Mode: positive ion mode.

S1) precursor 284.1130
122.0961 = 3
140.0342 = 6 "C6H6NO3+ loss of C7H12O3"
150.0186 = 22 "C7H4NO3+ loss of C6H14O3"
164.0342 = 9 "C8H6NO3+ loss of C5H12O3"
182.0447 = 7 "C8H8NO4+ loss of C5H10O2"
206.0814 = 100 "C11H12NO3+ loss of C2H6O3"
224.0920 = 40 "C11H14NO4+ loss of C2H4O2"
234.0755 = 19 "C12H12NO4+ loss of CH6O2"
238.1073 = 14 "C12H16NO4+ loss of CH2O2"
270.0970 = 35 "C12H16NO6+ loss of CH2"
284.1125 = 39 "precursor"
ID: C13H18NO6+; most likely C13H17NO6 as [M+H]+. No structure assigned. (p = 0.99). RT = 3.7 min.
Structure candidates for C13H17NO6 [M+H]+, most likely first: COC(=O)C1C(=O)C(=CNCC(=O)O)C(=O)CC1(C)C, p=14% | not listed, p=86%

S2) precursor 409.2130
86.0964 = 6 "C5H12N+"
86.9309 = 3
121.9953 = 3
131.0494 = 14 "C9H7O+"
145.0286 = 20 "C9H5O2+"
177.0547 = 100 "C10H9O3+"
233.1654 = 44 "C14H21N2O+ loss of C10H8O3"
269.3001 = 3
409.2104 = 4 "precursor"
ID: C24H29N2O4+; most likely C24H28N2O4 as [M+H]+. No structure assigned. (p = 0.99). RT = 3.9 min.
Structure candidates for C24H28N2O4 [M+H]+, most likely first: COc1cc(C=CC(=O)NCCCCCNC(=O)C=Cc2ccccc2)ccc1O (in silico), p=17% | COc1cc(C=CC(=O)N(CCCCCN)C(=O)C=Cc2ccccc2)ccc1O (in silico), p=4% | not listed, p=79%

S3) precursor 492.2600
81.0336 = 5 "C5H5O+"
83.0494 = 7 "C5H7O+"
85.0285 = 7 "C4H5O2+"
93.0700 = 6 "C7H9+"
99.0445 = 6 "C5H7O2+"
107.0855 = 4 "C8H11+"
111.0440 = 28 "C6H7O2+"
119.0856 = 38 "C9H11+"
129.0546 = 48 "C6H9O3+"
133.0649 = 44 "C9H9O+"
133.1011 = 32 "C10H13+"
135.0805 = 45 "C9H11O+"
149.0595 = 31 "C9H9O2+"
149.0964 = 8 "C10H13O+"
212.1449 = 5 "C15H18N+"
276.1587 = 8 "C16H22NO3+"
284.1644 = 25 "C18H22NO2+"
302.1747 = 13 "C18H24NO3+ loss of C8H14O5"
348.1823 = 17 "C19H26NO5+ loss of C7H12O3"
414.3022 = 15
443.2066 = 100 "C25H31O7+ loss of CH7NO"
460.3064 = 8
ID: Composition C26H38NO8+; not identified further. (p = 0.94). RT = 4.7 min

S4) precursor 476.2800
79.0545 = 7 "C6H7+"
81.0701 = 17 "C6H9+"
91.0540 = 7 "C7H7+"
93.0699 = 12 "C7H9+"
95.0856 = 15 "C7H11+"
98.9841 = 2
105.0698 = 4
107.0854 = 9 "C8H11+"
109.1014 = 11 "C8H13+"
119.0856 = 17 "C9H11+"
121.1011 = 11 "C9H13+"
123.1168 = 2
131.0857 = 3
133.1015 = 9 "C10H13+"
135.1169 = 8 "C10H15+"
147.1158 = 3
149.1319 = 3
155.0103 = 3
241.2700 = 2
261.2224 = 4 "C18H29O+"
304.2636 = 10 "C20H34NO+ loss of C3H9O6P"
335.2580 = 100 "C21H35O3+ loss of C2H8NO4P"
ID: C23H43NO7P+; most likely C23H42NO7P as [M+H]+. No structure assigned. (p = 0.94). RT = 4.9 min

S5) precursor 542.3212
79.0543 = 2
81.0701 = 10 "C6H9+"
83.0856 = 4
86.0965 = 37 "C5H12N+"
93.0699 = 3
95.0856 = 8 "C7H11+"
97.1012 = 2
104.1070 = 49 "C5H14NO+"
107.0854 = 2
109.1012 = 4 "C8H13+"
121.1011 = 3
123.1168 = 2
146.9818 = 100 "C2H5NaO4P+"
337.2735 = 32
359.2561 = 7
483.2483 = 83 "C23H41NaO7P+ loss of C3H9N"
542.3217 = 33 "precursor"
ID: Composition C26H50NNaO7P+; not identified further. (p = 0.98). RT = 5.0 min

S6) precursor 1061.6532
86.0967 = 13 "C5H12N+"
104.1070 = 100 "C5H14NO+"
146.9818 = 14 "C2H5NaO4P+"
184.0734 = 4
337.2738 = 5
483.2484 = 53
542.3220 = 50
ID: Composition C52H100N2NaO14P2+; not identified further. (p = 0.91). RT = 5.1 min

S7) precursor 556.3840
86.0965 = 31 "C5H12N+"
88.0394 = 9 "C3H6NO2+"
97.0286 = 10 "C5H5O2+"
120.0442 = 9 "C7H6NO+"
124.0393 = 8 "C6H6NO2+"
125.0472 = 87 "C6H7NO2+•"
127.0389 = 8 "C6H7O3+"
132.1022 = 13 "C6H14NO2+"
138.0550 = 19 "C7H8NO2+"
166.0501 = 7 "C8H8NO3+"
184.0607 = 12 "C8H10NO4+"
194.1177 = 70 "C11H16NO2+"
212.1284 = 26 "C11H18NO3+"
222.1129 = 11 "C12H16NO3+"
230.1391 = 21 "C11H20NO4+"
240.1231 = 76 "C12H18NO4+"
258.1334 = 29 "C12H20NO5+"
276.1434 = 11 "C12H22NO6+"
474.3562 = 11 "C29H48NO4+ loss of CH6O4"
492.3682 = 42 "C29H50NO5+ loss of CH2O2 + H2O"
520.3634 = 100 "C30H50NO6+ loss of 2 H2O"
538.3741 = 55 "C30H52NO7+ loss of H2O"
ID: C30H54NO8+; most likely C30H53NO8 as [M+H]+. No structure assigned. (p = 0.91). RT = 5.2 min

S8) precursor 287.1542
180.0809 = 100 "C13H10N+ loss of C7H9N"
181.0887 = 63 "C13H11N+•"
195.0915 = 4 "C13H11N2+ loss of C7H8"
287.1539 = 20 "precursor"
ID: C20H19N2+; most likely C20H18N2 as [M+H]+. No structure assigned. (p = 0.72). RT = 5.4 min

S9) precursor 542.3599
87.0554 = 9 "C3H7N2O+"
102.0914 = 3
120.0809 = 100 "C8H10N+"
122.0964 = 3
123.1167 = 3
133.0609 = 46 "C4H9N2O3+"
284.2665 = 3
285.2705 = 3
340.3227 = 3
341.3246 = 5
342.3278 = 7
382.3106 = 13 "C26H40NO+ loss of C5H8N2O4"
542.3615 = 6 "precursor"
ID: C31H48N3O5+; most likely C31H47N3O5 as [M+H]+. No structure assigned. (p = 0.92). RT = 5.4 min.
Structure candidates for C31H47N3O5 [M+H]+, most likely first: CCCCCC=CCC=CCCCCCCCC(=O)NC(Cc1ccccc1)C(=O)NC(CC(N)=O)C(=O)O (in silico), p=16% | CCCCCC=CCC=CCCCCCCCC(=O)NC(CC(N)=O)C(=O)NC(Cc1ccccc1)C(=O)O (in silico), p=5% | not listed, p=79%

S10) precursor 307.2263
79.0545 = 40 "C6H7+"
81.0701 = 47 "C6H9+"
91.0543 = 28 "C7H7+"
93.0700 = 49 "C7H9+"
95.0858 = 29 "C7H11+"
97.0649 = 24 "C6H9O+"
97.1012 = 30 "C7H13+"
105.0700 = 49 "C8H9+"
107.0856 = 63 "C8H11+"
109.1013 = 24 "C8H13+ loss of C11H18O3"
119.0855 = 34 "C9H11+ loss of C10H20O3"
121.1013 = 20 "C9H13+ loss of C10H18O3"
125.0963 = 51 "C8H13O+ loss of C11H18O2"
131.0857 = 21 "C10H11+ loss of C9H20O3"
133.1013 = 42 "C10H13+ loss of C9H18O3"
135.1172 = 21 "C10H15+ loss of C9H16O3"
145.1015 = 20 "C11H13+ loss of C8H18O3"
147.1169 = 33 "C11H15+ loss of C8H16O3"
149.0963 = 55 "C10H13O+ loss of C9H18O2"
159.1170 = 24 "C12H15+ loss of C7H16O3"
275.2002 = 100 "C18H27O2+ loss of CH4O"
307.2252 = 34 "precursor"
ID: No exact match. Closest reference: FA 18:3;O2 ([M+H-H2O]+ 293.2111), shifted by +14.0157 (+CH2). That gives C19H31O3+. Most simply one more CH2 (methylated form or homolog), position undetermined. Treat the relationship as a lead only. RT = 5.5 min

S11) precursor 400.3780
81.0701 = 9 "C6H9+"
83.0859 = 12 "C6H11+"
95.0858 = 12 "C7H11+"
97.1012 = 8 "C7H13+"
107.0854 = 3
109.1014 = 7 "C8H13+"
111.1169 = 3
121.1014 = 3
123.1170 = 2
130.1226 = 2
144.1384 = 97 "C8H18NO+"
252.2689 = 9 "C17H34N+ loss of C7H16O3"
264.2681 = 8
270.2798 = 15 "C17H36NO+ loss of C7H14O2"
282.2787 = 78 "C18H36NO+ loss of C6H14O2"
296.2935 = 2
300.2894 = 94 "C18H38NO2+ loss of C6H12O"
311.2932 = 8 "C20H39O2+ loss of C4H11NO"
314.3051 = 2
364.3598 = 3
382.3693 = 7 "C24H48NO2+ loss of H2O"
400.3788 = 100 "precursor"
ID: C24H50NO3+; most likely C24H49NO3 as [M+H]+. No structure assigned. (p = 0.80). RT = 5.5 min

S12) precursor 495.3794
86.0965 = 100 "C5H12N+"
120.0657 = 8 "C4H10NO3+"
132.1017 = 12 "C6H14NO2+"
215.1397 = 5 "C10H19N2O3+"
239.1391 = 7 "C12H19N2O3+"
301.2145 = 5
323.1962 = 2
336.2898 = 11 "C21H38NO2+ loss of C7H13NO3"
348.3260 = 23 "C23H42NO+ loss of C5H9NO4"
364.2850 = 6 "C22H38NO3+ loss of C6H13NO2"
376.3230 = 4 "C24H42NO2+ loss of C4H9NO3"
477.3682 = 9 "C28H49N2O4+ loss of H2O"
ID: C28H51N2O5+; most likely C28H50N2O5 as [M+H]+. No structure assigned. (p = 0.99). RT = 5.5 min.
Structure candidates for C28H50N2O5 [M+H]+, most likely first: CCCCCC=CCC=CCCCCCCCC(=O)NC(C(=O)NC(C(=O)O)C(C)O)C(C)CC (in silico), p=14% | CCCCCC=CCC=CCCCCCCCC(=O)NC(CC(C)C)C(=O)NC(C(=O)O)C(C)O (in silico), p=7% | not listed, p=79%

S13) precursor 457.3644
81.0700 = 12 "C6H9+"
86.0204 = 3
86.0966 = 100 "C5H12N+"
87.0442 = 34 "C4H7O2+"
88.0476 = 5
93.0701 = 5 "C7H9+"
95.0855 = 16 "C7H11+"
105.0698 = 4 "C8H9+"
107.0854 = 17 "C8H11+"
109.1013 = 12 "C8H13+"
121.1012 = 4
133.1012 = 20 "C10H13+"
135.1167 = 16 "C10H15+"
161.0963 = 13 "C11H13O+"
165.0911 = 12 "C10H13O2+"
179.1067 = 67 "C11H15O2+"
197.1166 = 4 "C11H17O3+"
203.2561 = 3
320.7491 = 3
352.0773 = 3
352.3239 = 3
ID: C25H49N2O5+; most likely C25H48N2O5 as [M+H]+. No structure assigned. (p = 0.98). RT = 5.6 min

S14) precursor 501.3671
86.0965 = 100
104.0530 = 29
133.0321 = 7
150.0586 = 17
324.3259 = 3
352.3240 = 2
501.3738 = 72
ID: No confident match or formula. RT = 5.7 min

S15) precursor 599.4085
81.0699 = 14 "C6H9+"
83.0855 = 8 "C6H11+"
93.0699 = 23 "C7H9+"
95.0855 = 13 "C7H11+"
105.0700 = 7 "C8H9+"
107.0860 = 8 "C8H11+"
119.0857 = 13 "C9H11+"
121.1013 = 66 "C9H13+"
131.0854 = 7 "C10H11+"
133.1013 = 9 "C10H13+"
135.1165 = 7 "C10H15+"
145.1013 = 8 "C11H13+"
149.0960 = 9 "C10H13O+"
157.1012 = 9 "C12H13+"
167.1070 = 100 "C10H15O2+"
197.1330 = 8 "C15H17+"
215.1429 = 7 "C15H19O+"
233.1533 = 45 "C15H21O2+"
273.1858 = 8 "C18H25O2+"
455.7223 = 8
507.3404 = 8
599.4029 = 12 "precursor"
ID: Composition C40H55O4+; not identified further. Class: Prenol lipids. (p = 0.94). RT = 5.9 min

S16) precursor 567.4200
81.0701 = 22 "C6H9+"
93.0699 = 54 "C7H9+"
95.0855 = 49 "C7H11+"
105.0699 = 39 "C8H9+"
107.0855 = 56 "C8H11+"
109.1014 = 33 "C8H13+"
119.0856 = 100 "C9H11+"
121.1013 = 57 "C9H13+"
131.0857 = 30 "C10H11+"
133.1012 = 84 "C10H13+"
135.1168 = 54 "C10H15+"
145.1012 = 87 "C11H13+"
147.1172 = 29 "C11H15+"
157.1012 = 43 "C12H13+"
159.1170 = 52 "C12H15+"
169.1011 = 22 "C13H13+"
171.1169 = 35 "C13H15+"
173.1325 = 45 "C13H17+"
175.1482 = 43 "C13H19+"
185.1317 = 28 "C14H17+"
197.1322 = 21 "C15H17+"
209.1329 = 26 "C16H17+"
ID: C40H55O2+; most likely C40H54O2 as [M+H]+. No structure assigned. Class: Prenol lipids. (p = 0.85). RT = 6.1 min.
Structure candidates for C40H54O2 [M+H]+, most likely first: Diatoxanthin, CC(C#CC1=C(C)CC(O)CC1(C)C)=CC=CC(C)=CC=CC=C(C)C=CC=C(C)C=CC1=C(C)CC(O)CC1(C)C, p=11% | not listed, p=89%

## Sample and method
Organism or sample type: Zea mays, Bacillus subtilis
MS platform: Q-Exactive
Preparation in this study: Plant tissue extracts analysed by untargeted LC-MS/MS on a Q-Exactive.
Material: seed
Time: time point T3
Dataset: Corn Time Laps II
Tags: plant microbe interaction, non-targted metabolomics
